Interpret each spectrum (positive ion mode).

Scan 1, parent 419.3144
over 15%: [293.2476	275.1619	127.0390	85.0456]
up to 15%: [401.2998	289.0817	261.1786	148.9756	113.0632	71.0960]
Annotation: Composition C26H43O4+; not identified further. Estimated probability 0.92. RT 13.3 min.
Assigned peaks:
- 293.2476 C19H33O2+
- 127.0390 C6H7O3+

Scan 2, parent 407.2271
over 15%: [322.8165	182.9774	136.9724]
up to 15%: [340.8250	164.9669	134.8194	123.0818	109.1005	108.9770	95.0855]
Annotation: Ion C20H39O4S2+, likely [M+H]+ of C20H38O4S2; structure open. Estimated probability 0.96. RT 11.4 min.
Assigned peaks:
- 182.9774 C4H7O4S2+
- 164.9669 C4H5O3S2+
- 136.9724 C3H5O2S2+
- 109.1005 C8H13+
- 108.9770 C2H5OS2+
- 95.0855 C7H11+
Possible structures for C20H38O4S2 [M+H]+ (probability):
- CCCCC(CC)COC(=O)CSSCC(=O)OCC(CC)CCCC (0.08)
- CC(C)CCCCCOC(=O)CSSCC(=O)OCCCCCC(C)C (0.05)
- CCCCCCCCCCCCCCCCOC(=O)CSSCC(=O)O (in silico) (0.04)
- CC(C)CCC(C)COC(=O)CSSCC(=O)OCC(C)CCC(C)C (0.03)
- CCCCC(CCC)OC(=O)CSSCC(=O)OC(CCC)CCCC (0.03)
- something else (0.77)

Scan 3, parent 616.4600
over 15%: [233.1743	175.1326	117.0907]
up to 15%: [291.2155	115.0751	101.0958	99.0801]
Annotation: [M+NH4]+ of C30H62O11: PPG (10), CC(O)COC(C)COC(C)COC(C)COC(C)COC(C)COC(C)COC(C)COC(C)COC(C)CO, or an isomer much like it. Likely class: Organooxygen compounds. Estimated probability 0.95. RT 3.9 min.
Assigned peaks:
- 233.1743 C12H25O4+
- 175.1326 C9H19O3+
- 117.0907 C6H13O2+
- 115.0751 C6H11O2+
- 99.0801 C6H11O+
Possible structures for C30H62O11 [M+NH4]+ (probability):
- PPG (10), CC(O)COC(C)COC(C)COC(C)COC(C)COC(C)COC(C)COC(C)COC(C)COC(C)CO (0.48)
- CC(O)COC(C)COC(C)COC(C)COC(C)COCC(C)OCC(C)OCC(C)OCC(C)OCC(C)O (0.10)
- something else (0.42)

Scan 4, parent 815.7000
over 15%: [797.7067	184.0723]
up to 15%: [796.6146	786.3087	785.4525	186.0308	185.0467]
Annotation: Lipid: SM 42:1;O2 (C47H95N2O6P, [M+H]+). Only the total of carbons and double bonds is known. RT 23.8 min.
Assigned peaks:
- 184.0723 C5H15NO4P+

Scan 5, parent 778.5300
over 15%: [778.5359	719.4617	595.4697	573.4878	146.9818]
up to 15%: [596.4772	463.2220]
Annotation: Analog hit: PC 34:1 | [M+Na]+ | delta -4.0313 | -H4. Ion C42H78NNaO8P+, neutral C42H78NO8P. Probably four fewer hydrogens (two more double bonds or rings); the site is not known. RT 17.5 min.
Assigned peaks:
- 778.5359 C42H78NNaO8P+ precursor
- 146.9818 C2H5NaO4P+

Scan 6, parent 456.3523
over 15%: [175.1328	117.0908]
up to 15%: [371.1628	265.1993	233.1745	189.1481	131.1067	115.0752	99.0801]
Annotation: Ion C22H50NO8+, likely [M+NH4]+ of C22H46O8; structure open. Likely class: Organooxygen compounds. Estimated probability 0.97. RT 3.6 min.
Assigned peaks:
- 233.1745 C12H25O4+
- 175.1328 C9H19O3+
- 131.1067 C7H15O2+
- 117.0908 C6H13O2+
- 115.0752 C6H11O2+
Possible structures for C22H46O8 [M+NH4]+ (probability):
- COC(C)COC(C)COC(C)COC(C)COC(C)COC(C)COC(C)CO (0.09)
- COCC(C)OCC(C)OCC(C)OCC(C)OCC(C)OCC(C)OCC(C)O (0.07)
- something else (0.84)

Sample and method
Organism or sample type: Homo sapiens
Acquired on: LTQ Velos ETD
Clinical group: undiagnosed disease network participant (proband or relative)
Method: LC-MS/MS lipidomics, positive mode
Material: blood plasma
Project: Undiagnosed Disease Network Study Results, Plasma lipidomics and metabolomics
